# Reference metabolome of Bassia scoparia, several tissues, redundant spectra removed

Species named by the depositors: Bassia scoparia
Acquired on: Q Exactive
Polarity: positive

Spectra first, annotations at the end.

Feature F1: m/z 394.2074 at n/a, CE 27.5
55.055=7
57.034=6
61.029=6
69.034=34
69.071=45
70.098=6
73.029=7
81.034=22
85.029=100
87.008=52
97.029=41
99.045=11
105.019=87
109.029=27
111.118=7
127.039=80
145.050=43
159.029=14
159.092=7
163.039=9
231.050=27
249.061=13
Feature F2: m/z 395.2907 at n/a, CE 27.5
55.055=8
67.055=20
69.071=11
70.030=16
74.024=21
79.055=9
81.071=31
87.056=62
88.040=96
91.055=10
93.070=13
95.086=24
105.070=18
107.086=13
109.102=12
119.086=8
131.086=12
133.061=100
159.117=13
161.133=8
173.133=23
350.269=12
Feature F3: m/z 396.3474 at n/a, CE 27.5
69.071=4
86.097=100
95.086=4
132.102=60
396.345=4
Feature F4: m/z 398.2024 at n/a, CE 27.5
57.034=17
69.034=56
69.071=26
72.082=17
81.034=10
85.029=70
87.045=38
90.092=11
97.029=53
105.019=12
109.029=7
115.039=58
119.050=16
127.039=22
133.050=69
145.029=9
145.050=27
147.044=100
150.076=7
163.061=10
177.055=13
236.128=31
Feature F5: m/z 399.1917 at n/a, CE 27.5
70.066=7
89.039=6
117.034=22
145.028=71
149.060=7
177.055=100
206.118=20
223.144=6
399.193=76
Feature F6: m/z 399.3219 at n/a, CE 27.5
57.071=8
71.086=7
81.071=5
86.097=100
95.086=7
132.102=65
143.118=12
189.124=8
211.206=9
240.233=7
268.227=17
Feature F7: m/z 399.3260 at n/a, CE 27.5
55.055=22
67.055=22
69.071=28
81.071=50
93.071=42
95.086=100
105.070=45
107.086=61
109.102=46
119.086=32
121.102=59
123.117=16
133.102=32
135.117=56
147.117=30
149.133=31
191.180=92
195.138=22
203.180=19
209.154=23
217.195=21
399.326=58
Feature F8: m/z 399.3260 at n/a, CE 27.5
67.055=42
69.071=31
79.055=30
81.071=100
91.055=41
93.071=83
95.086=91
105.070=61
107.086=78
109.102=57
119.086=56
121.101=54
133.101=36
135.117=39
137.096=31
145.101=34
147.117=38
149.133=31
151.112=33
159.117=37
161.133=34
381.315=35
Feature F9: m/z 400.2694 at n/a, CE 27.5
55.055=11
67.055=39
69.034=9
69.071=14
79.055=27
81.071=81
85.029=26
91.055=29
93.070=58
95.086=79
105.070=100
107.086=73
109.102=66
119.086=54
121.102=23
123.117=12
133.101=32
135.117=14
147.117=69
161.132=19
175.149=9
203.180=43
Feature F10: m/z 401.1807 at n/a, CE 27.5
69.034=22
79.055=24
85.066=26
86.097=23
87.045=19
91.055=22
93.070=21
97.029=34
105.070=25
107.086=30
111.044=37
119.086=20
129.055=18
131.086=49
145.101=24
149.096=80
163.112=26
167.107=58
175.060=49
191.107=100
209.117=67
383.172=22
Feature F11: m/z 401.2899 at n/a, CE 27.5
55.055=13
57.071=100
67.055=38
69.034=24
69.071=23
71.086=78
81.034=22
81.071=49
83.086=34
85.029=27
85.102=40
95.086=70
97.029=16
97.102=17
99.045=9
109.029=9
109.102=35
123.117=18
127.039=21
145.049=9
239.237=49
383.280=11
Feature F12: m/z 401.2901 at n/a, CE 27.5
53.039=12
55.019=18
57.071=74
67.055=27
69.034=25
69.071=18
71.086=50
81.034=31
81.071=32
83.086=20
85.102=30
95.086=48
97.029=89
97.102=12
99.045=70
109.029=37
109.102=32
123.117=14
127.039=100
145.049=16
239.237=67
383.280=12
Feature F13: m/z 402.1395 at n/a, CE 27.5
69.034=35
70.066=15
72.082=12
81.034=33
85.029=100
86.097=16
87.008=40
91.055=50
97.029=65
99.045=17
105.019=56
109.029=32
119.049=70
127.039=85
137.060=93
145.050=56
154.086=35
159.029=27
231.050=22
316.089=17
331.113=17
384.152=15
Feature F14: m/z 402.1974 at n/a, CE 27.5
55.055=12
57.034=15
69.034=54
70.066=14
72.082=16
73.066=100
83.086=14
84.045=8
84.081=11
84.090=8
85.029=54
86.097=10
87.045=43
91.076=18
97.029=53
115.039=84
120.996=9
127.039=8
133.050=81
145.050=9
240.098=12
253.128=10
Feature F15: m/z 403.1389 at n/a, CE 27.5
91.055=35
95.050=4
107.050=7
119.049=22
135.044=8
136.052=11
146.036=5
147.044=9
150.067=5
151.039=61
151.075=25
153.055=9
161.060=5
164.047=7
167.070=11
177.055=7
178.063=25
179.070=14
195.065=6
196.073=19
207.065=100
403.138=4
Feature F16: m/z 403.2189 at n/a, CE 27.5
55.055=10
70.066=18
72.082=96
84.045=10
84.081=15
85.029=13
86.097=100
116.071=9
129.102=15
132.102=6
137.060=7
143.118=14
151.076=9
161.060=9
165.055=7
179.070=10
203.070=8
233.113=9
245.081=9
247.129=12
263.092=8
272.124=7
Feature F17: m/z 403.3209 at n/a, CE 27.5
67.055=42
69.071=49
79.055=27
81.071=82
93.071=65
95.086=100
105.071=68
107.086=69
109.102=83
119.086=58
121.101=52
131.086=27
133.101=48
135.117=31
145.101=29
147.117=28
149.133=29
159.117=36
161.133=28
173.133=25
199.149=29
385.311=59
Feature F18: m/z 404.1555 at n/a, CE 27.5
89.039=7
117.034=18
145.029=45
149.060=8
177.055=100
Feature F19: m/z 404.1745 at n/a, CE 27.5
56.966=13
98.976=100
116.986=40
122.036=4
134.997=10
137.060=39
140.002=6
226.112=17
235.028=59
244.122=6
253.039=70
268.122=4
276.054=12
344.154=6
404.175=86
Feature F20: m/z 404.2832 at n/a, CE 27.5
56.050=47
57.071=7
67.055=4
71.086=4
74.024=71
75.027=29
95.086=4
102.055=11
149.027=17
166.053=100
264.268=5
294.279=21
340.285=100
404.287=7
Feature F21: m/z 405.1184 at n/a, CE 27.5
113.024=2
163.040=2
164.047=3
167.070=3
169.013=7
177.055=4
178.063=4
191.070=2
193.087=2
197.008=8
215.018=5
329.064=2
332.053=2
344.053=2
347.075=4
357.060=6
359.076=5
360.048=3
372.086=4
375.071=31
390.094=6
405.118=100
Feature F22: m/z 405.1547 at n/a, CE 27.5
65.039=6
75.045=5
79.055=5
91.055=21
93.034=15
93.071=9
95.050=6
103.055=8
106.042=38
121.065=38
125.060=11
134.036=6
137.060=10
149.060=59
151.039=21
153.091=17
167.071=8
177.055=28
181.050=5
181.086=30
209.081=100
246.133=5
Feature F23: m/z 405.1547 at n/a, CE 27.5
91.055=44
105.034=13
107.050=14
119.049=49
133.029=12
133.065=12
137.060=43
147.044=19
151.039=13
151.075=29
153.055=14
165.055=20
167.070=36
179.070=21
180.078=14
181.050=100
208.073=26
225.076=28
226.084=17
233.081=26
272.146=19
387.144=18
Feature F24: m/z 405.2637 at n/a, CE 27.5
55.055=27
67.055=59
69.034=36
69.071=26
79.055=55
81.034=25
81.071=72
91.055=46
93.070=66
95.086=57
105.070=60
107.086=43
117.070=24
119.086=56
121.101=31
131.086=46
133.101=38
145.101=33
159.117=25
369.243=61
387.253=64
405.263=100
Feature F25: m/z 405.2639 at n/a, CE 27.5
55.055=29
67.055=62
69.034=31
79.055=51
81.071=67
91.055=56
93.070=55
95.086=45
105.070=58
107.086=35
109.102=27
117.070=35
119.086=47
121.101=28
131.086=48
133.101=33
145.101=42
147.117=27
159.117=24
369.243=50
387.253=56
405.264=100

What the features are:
F1 (394.2074): Likely formula C17H28O9 ([M+NH4]+, ion C17H32NO9+).
Ranked candidates for C17H28O9 [M+NH4]+: 14% C=CCCCCCCOC1OC(COC(=O)CC(=O)O)C(O)C(O)C1O (in silico) | 86% not listed
Peaks: 249.061 = C9H13O8+ | 163.039 = C9H7O3+ | 159.029 = C6H7O5+ | 145.050 = C6H9O4+ | 127.039 = C6H7O3+ | 111.118 = C8H15+ | 109.029 = C6H5O2+ | 105.019 = C3H5O4+ | 99.045 = C5H7O2+ | 97.029 = C5H5O2+ | 87.008 = C3H3O3+ | 85.029 = C4H5O2+ | 81.034 = C5H5O+ | 73.029 = C3H5O2+ | 69.071 = C5H9+ | 69.034 = C4H5O+ | 61.029 = C2H5O2+ | 57.034 = C3H5O+ | 55.055 = C4H7+
F2 (395.2907): Tentative: FA 18:2 amide of asparagine (C22H38N2O4, [M+H]+).
Peaks: 161.133 = C12H17+ | 133.061 = C4H9N2O3+ | 119.086 = C9H11+ | 109.102 = C8H13+ | 107.086 = C8H11+ | 105.070 = C8H9+ | 95.086 = C7H11+ | 93.070 = C7H9+ | 91.055 = C7H7+ | 88.040 = C3H6NO2+ | 87.056 = C3H7N2O+ | 81.071 = C6H9+ | 79.055 = C6H7+ | 74.024 = C2H4NO2+ | 70.030 = C3H4NO+ | 69.071 = C5H9+ | 67.055 = C5H7+ | 55.055 = C4H7+
F3 (396.3474): Likely formula C24H45NO3 ([M+H]+, ion C24H46NO3+). Class: Carboxylic acids and derivatives.
Peaks: 396.345 = precursor | 132.102 = C6H14NO2+ | 95.086 = C7H11+ | 86.097 = C5H12N+ | 69.071 = C5H9+
F4 (398.2024): The ion is C16H32NO10+.
Peaks: 236.128 = C13H18NO3+ | 177.055 = C10H9O3+ | 163.061 = C6H11O5+ | 150.076 = C5H12NO4+ | 147.044 = C9H7O2+ | 145.050 = C6H9O4+ | 145.029 = C9H5O2+ | 133.050 = C5H9O4+ | 127.039 = C6H7O3+ | 119.050 = C8H7O+ | 115.039 = C5H7O3+ | 109.029 = C6H5O2+ | 105.019 = C3H5O4+ | 97.029 = C5H5O2+ | 87.045 = C4H7O2+ | 85.029 = C4H5O2+ | 81.034 = C5H5O+ | 69.071 = C5H9+ | 69.034 = C4H5O+ | 57.034 = C3H5O+
F5 (399.1917): Likely formula C22H26N2O5 ([M+H]+, ion C22H27N2O5+). Class: Cinnamic acids and derivatives.
Peaks: 399.193 = precursor | 223.144 = C12H19N2O2+ | 206.118 = C12H16NO2+ | 177.055 = C10H9O3+ | 149.060 = C9H9O2+ | 145.028 = C9H5O2+ | 117.034 = C8H5O+ | 89.039 = C7H5+ | 70.066 = C4H8N+
F6 (399.3219): Likely formula C22H42N2O4 ([M+H]+, ion C22H43N2O4+). Class: Carboxylic acids and derivatives.
Peaks: 268.227 = C16H30NO2+ | 240.233 = C15H30NO+ | 211.206 = C14H27O+ | 189.124 = C8H17N2O3+ | 143.118 = C7H15N2O+ | 132.102 = C6H14NO2+ | 95.086 = C7H11+ | 86.097 = C5H12N+ | 81.071 = C6H9+ | 71.086 = C5H11+ | 57.071 = C4H9+
F7 (399.3260): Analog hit: Obeticholic acid | CCC1C(O)C2C3CCC(C(C)CCC(=O)O)C3(C)CCC2C2(C)CCC(O)CC12 | [M+H-2H2O]+ | delta +14.0157 | +CH2. That gives C27H43O2+. Suggests one more CH2 (methylated form or homolog). The link is tentative.
Peaks: 399.326 = precursor | 217.195 = C16H25+ | 209.154 = C13H21O2+ | 203.180 = C15H23+ | 195.138 = C12H19O2+ | 191.180 = C14H23+ | 149.133 = C11H17+ | 147.117 = C11H15+ | 135.117 = C10H15+ | 133.102 = C10H13+ | 123.117 = C9H15+ | 121.102 = C9H13+ | 119.086 = C9H11+ | 109.102 = C8H13+ | 107.086 = C8H11+ | 105.070 = C8H9+ | 95.086 = C7H11+ | 93.071 = C7H9+ | 81.071 = C6H9+ | 69.071 = C5H9+ | 67.055 = C5H7+ | 55.055 = C4H7+
F8 (399.3260): The ion is C27H43O2+.
Peaks: 381.315 = C27H41O+ | 161.133 = C12H17+ | 159.117 = C12H15+ | 151.112 = C10H15O+ | 149.133 = C11H17+ | 147.117 = C11H15+ | 145.101 = C11H13+ | 137.096 = C9H13O+ | 135.117 = C10H15+ | 133.101 = C10H13+ | 121.101 = C9H13+ | 119.086 = C9H11+ | 109.102 = C8H13+ | 107.086 = C8H11+ | 105.070 = C8H9+ | 95.086 = C7H11+ | 93.071 = C7H9+ | 91.055 = C7H7+ | 81.071 = C6H9+ | 79.055 = C6H7+ | 69.071 = C5H9+ | 67.055 = C5H7+
F9 (400.2694): Likely formula C21H34O6 ([M+NH4]+, ion C21H38NO6+). Class: Prenol lipids.
Peaks: 203.180 = C15H23+ | 175.149 = C13H19+ | 161.132 = C12H17+ | 147.117 = C11H15+ | 135.117 = C10H15+ | 133.101 = C10H13+ | 123.117 = C9H15+ | 121.102 = C9H13+ | 119.086 = C9H11+ | 109.102 = C8H13+ | 107.086 = C8H11+ | 105.070 = C8H9+ | 95.086 = C7H11+ | 93.070 = C7H9+ | 91.055 = C7H7+ | 85.029 = C4H5O2+ | 81.071 = C6H9+ | 79.055 = C6H7+ | 69.071 = C5H9+ | 69.034 = C4H5O+ | 67.055 = C5H7+ | 55.055 = C4H7+
F10 (401.1807): Level 4: C19H28O9 | [M+H]+.
Peaks: 209.117 = C12H17O3+ | 191.107 = C12H15O2+ | 175.060 = C7H11O5+ | 167.107 = C10H15O2+ | 163.112 = C11H15O+ | 149.096 = C10H13O+ | 145.101 = C11H13+ | 131.086 = C10H11+ | 129.055 = C6H9O3+ | 119.086 = C9H11+ | 111.044 = C6H7O2+ | 107.086 = C8H11+ | 105.070 = C8H9+ | 97.029 = C5H5O2+ | 93.070 = C7H9+ | 91.055 = C7H7+ | 87.045 = C4H7O2+ | 85.066 = C5H9O+ | 79.055 = C6H7+ | 69.034 = C4H5O+
F11 (401.2899): The ion is C22H41O6+.
Peaks: 383.280 = C22H39O5+ | 239.237 = C16H31O+ | 145.049 = C6H9O4+ | 127.039 = C6H7O3+ | 123.117 = C9H15+ | 109.102 = C8H13+ | 109.029 = C6H5O2+ | 99.045 = C5H7O2+ | 97.102 = C7H13+ | 97.029 = C5H5O2+ | 95.086 = C7H11+ | 85.102 = C6H13+ | 85.029 = C4H5O2+ | 83.086 = C6H11+ | 81.071 = C6H9+ | 81.034 = C5H5O+ | 71.086 = C5H11+ | 69.071 = C5H9+ | 69.034 = C4H5O+ | 67.055 = C5H7+ | 57.071 = C4H9+ | 55.055 = C4H7+
F12 (401.2901): The ion is C22H41O6+.
Peaks: 383.280 = C22H39O5+ | 239.237 = C16H31O+ | 145.049 = C6H9O4+ | 127.039 = C6H7O3+ | 123.117 = C9H15+ | 109.102 = C8H13+ | 109.029 = C6H5O2+ | 99.045 = C5H7O2+ | 97.102 = C7H13+ | 97.029 = C5H5O2+ | 95.086 = C7H11+ | 85.102 = C6H13+ | 83.086 = C6H11+ | 81.071 = C6H9+ | 81.034 = C5H5O+ | 71.086 = C5H11+ | 69.071 = C5H9+ | 69.034 = C4H5O+ | 67.055 = C5H7+ | 57.071 = C4H9+ | 55.019 = C3H3O+ | 53.039 = C4H5+
F13 (402.1395): The ion is C17H24NO10+.
Peaks: 231.050 = C9H11O7+ | 159.029 = C6H7O5+ | 154.086 = C8H12NO2+ | 145.050 = C6H9O4+ | 137.060 = C8H9O2+ | 127.039 = C6H7O3+ | 119.049 = C8H7O+ | 109.029 = C6H5O2+ | 105.019 = C3H5O4+ | 99.045 = C5H7O2+ | 97.029 = C5H5O2+ | 91.055 = C7H7+ | 87.008 = C3H3O3+ | 85.029 = C4H5O2+ | 81.034 = C5H5O+ | 69.034 = C4H5O+
F14 (402.1974): Likely formula C15H28O11 ([M+NH4]+, ion C15H32NO11+).
Peaks: 253.128 = C10H21O7+ | 145.050 = C6H9O4+ | 133.050 = C5H9O4+ | 127.039 = C6H7O3+ | 115.039 = C5H7O3+ | 97.029 = C5H5O2+ | 91.076 = C4H11O2+ | 87.045 = C4H7O2+ | 85.029 = C4H5O2+ | 83.086 = C6H11+ | 73.066 = C4H9O+ | 69.034 = C4H5O+ | 57.034 = C3H5O+ | 55.055 = C4H7+
F15 (403.1389): Likely formula C21H22O8 ([M+H]+, ion C21H23O8+).
Ranked candidates for C21H22O8 [M+H]+: 12% COc1cc(C(=O)C(CO)Oc2c(OC)cc(C=CC=O)cc2OC)ccc1O (in silico) | 88% not listed
Peaks: 403.138 = precursor | 207.065 = C11H11O4+ | 196.073 = C10H12O4+• | 195.065 = C10H11O4+ | 179.070 = C10H11O3+ | 178.063 = C10H10O3+• | 177.055 = C10H9O3+ | 167.070 = C9H11O3+ | 161.060 = C10H9O2+ | 153.055 = C8H9O3+ | 151.075 = C9H11O2+ | 151.039 = C8H7O3+ | 147.044 = C9H7O2+ | 136.052 = C8H8O2+• | 135.044 = C8H7O2+ | 119.049 = C8H7O+ | 107.050 = C7H7O+ | 95.050 = C6H7O+ | 91.055 = C7H7+
F16 (403.2189): Likely formula C17H30N4O7 ([M+H]+, ion C17H31N4O7+). Class: Polypeptides.
Peaks: 272.124 = C11H18N3O5+ | 263.092 = C14H15O5+ | 247.129 = C10H19N2O5+ | 245.081 = C14H13O4+ | 233.113 = C9H17N2O5+ | 203.070 = C12H11O3+ | 179.070 = C10H11O3+ | 165.055 = C9H9O3+ | 161.060 = C10H9O2+ | 151.076 = C9H11O2+ | 143.118 = C7H15N2O+ | 137.060 = C8H9O2+ | 132.102 = C6H14NO2+ | 129.102 = C6H13N2O+ | 116.071 = C5H10NO2+ | 86.097 = C5H12N+ | 85.029 = C4H5O2+ | 84.081 = C5H10N+ | 84.045 = C4H6NO+ | 72.082 = C4H10N+ | 70.066 = C4H8N+ | 55.055 = C4H7+
F17 (403.3209): The ion is C26H43O3+.
Peaks: 385.311 = C26H41O2+ | 199.149 = C15H19+ | 173.133 = C13H17+ | 161.133 = C12H17+ | 159.117 = C12H15+ | 149.133 = C11H17+ | 147.117 = C11H15+ | 145.101 = C11H13+ | 135.117 = C10H15+ | 133.101 = C10H13+ | 131.086 = C10H11+ | 121.101 = C9H13+ | 119.086 = C9H11+ | 109.102 = C8H13+ | 107.086 = C8H11+ | 105.071 = C8H9+ | 95.086 = C7H11+ | 93.071 = C7H9+ | 81.071 = C6H9+ | 79.055 = C6H7+ | 69.071 = C5H9+ | 67.055 = C5H7+
F18 (404.1555): Likely formula C17H22O10 ([M+NH4]+, ion C17H26NO10+).
Ranked candidates for C17H22O10 [M+NH4]+: 11% COc1cc(C=CC(=O)OCC(O)C(O)C(O)C(O)C(=O)CO)ccc1O (in silico) | 89% not listed
Peaks: 177.055 = C10H9O3+ | 149.060 = C9H9O2+ | 145.029 = C9H5O2+ | 117.034 = C8H5O+ | 89.039 = C7H5+
F19 (404.1745): Not annotated.
F20 (404.2832): Likely formula C21H41NO4S ([M+H]+, ion C21H42NO4S+).
Ranked candidates for C21H41NO4S [M+H]+: 16% 2-(hexadecanoylamino)-4-methylsulfinylbutanoic acid, CCCCCCCCCCCCCCCC(=O)NC(CCS(C)=O)C(=O)O (in silico) | 84% not listed
Peaks: 404.287 = precursor | 340.285 = C20H38NO3+ | 294.279 = C19H36NO+ | 264.268 = C18H34N+ | 166.053 = C5H12NO3S+ | 149.027 = C5H9O3S+ | 102.055 = C4H8NO2+ | 95.086 = C7H11+ | 74.024 = C2H4NO2+ | 71.086 = C5H11+ | 67.055 = C5H7+ | 57.071 = C4H9+ | 56.050 = C3H6N+
F21 (405.1184): Likely formula C20H20O9 ([M+H]+, ion C20H21O9+).
Peaks: 405.118 = precursor | 390.094 = C19H18O9+• | 375.071 = C18H15O9+ | 372.086 = C19H16O8+• | 359.076 = C18H15O8+ | 357.060 = C18H13O8+ | 215.018 = C8H7O7+ | 197.008 = C8H5O6+ | 193.087 = C11H13O3+ | 191.070 = C11H11O3+ | 178.063 = C10H10O3+• | 177.055 = C10H9O3+ | 169.013 = C7H5O5+ | 167.070 = C9H11O3+ | 163.040 = C9H7O3+ | 113.024 = C5H5O3+
F22 (405.1547): Likely formula C21H24O8 ([M+H]+, ion C21H25O8+).
Peaks: 209.081 = C11H13O4+ | 181.086 = C10H13O3+ | 181.050 = C9H9O4+ | 177.055 = C10H9O3+ | 167.071 = C9H11O3+ | 153.091 = C9H13O2+ | 151.039 = C8H7O3+ | 149.060 = C9H9O2+ | 137.060 = C8H9O2+ | 125.060 = C7H9O2+ | 121.065 = C8H9O+ | 106.042 = C7H6O+• | 103.055 = C8H7+ | 95.050 = C6H7O+ | 93.071 = C7H9+ | 93.034 = C6H5O+ | 91.055 = C7H7+ | 79.055 = C6H7+ | 75.045 = C3H7O2+ | 65.039 = C5H5+
F23 (405.1547): Likely formula C21H24O8 ([M+H]+, ion C21H25O8+).
Ranked candidates for C21H24O8 [M+H]+: 14% COc1cc(C=CCO)ccc1OC(CO)C(=O)c1cc(OC)c(O)c(OC)c1 (in silico) | 86% not listed
Peaks: 387.144 = C21H23O7+ | 233.081 = C13H13O4+ | 226.084 = C11H14O5+• | 225.076 = C11H13O5+ | 208.073 = C11H12O4+• | 181.050 = C9H9O4+ | 180.078 = C10H12O3+• | 179.070 = C10H11O3+ | 167.070 = C9H11O3+ | 165.055 = C9H9O3+ | 153.055 = C8H9O3+ | 151.075 = C9H11O2+ | 151.039 = C8H7O3+ | 147.044 = C9H7O2+ | 137.060 = C8H9O2+ | 133.065 = C9H9O+ | 133.029 = C8H5O2+ | 119.049 = C8H7O+ | 107.050 = C7H7O+ | 105.034 = C7H5O+ | 91.055 = C7H7+
F24 (405.2637): The ion is C24H37O5+.
Peaks: 405.263 = precursor | 387.253 = C24H35O4+ | 369.243 = C24H33O3+ | 159.117 = C12H15+ | 145.101 = C11H13+ | 133.101 = C10H13+ | 131.086 = C10H11+ | 121.101 = C9H13+ | 119.086 = C9H11+ | 117.070 = C9H9+ | 107.086 = C8H11+ | 105.070 = C8H9+ | 95.086 = C7H11+ | 93.070 = C7H9+ | 91.055 = C7H7+ | 81.071 = C6H9+ | 81.034 = C5H5O+ | 79.055 = C6H7+ | 69.071 = C5H9+ | 69.034 = C4H5O+ | 67.055 = C5H7+ | 55.055 = C4H7+
F25 (405.2639): The ion is C24H37O5+.
Peaks: 405.264 = precursor | 387.253 = C24H35O4+ | 369.243 = C24H33O3+ | 159.117 = C12H15+ | 147.117 = C11H15+ | 145.101 = C11H13+ | 133.101 = C10H13+ | 131.086 = C10H11+ | 121.101 = C9H13+ | 119.086 = C9H11+ | 117.070 = C9H9+ | 109.102 = C8H13+ | 107.086 = C8H11+ | 105.070 = C8H9+ | 95.086 = C7H11+ | 93.070 = C7H9+ | 91.055 = C7H7+ | 81.071 = C6H9+ | 79.055 = C6H7+ | 69.034 = C4H5O+ | 67.055 = C5H7+ | 55.055 = C4H7+
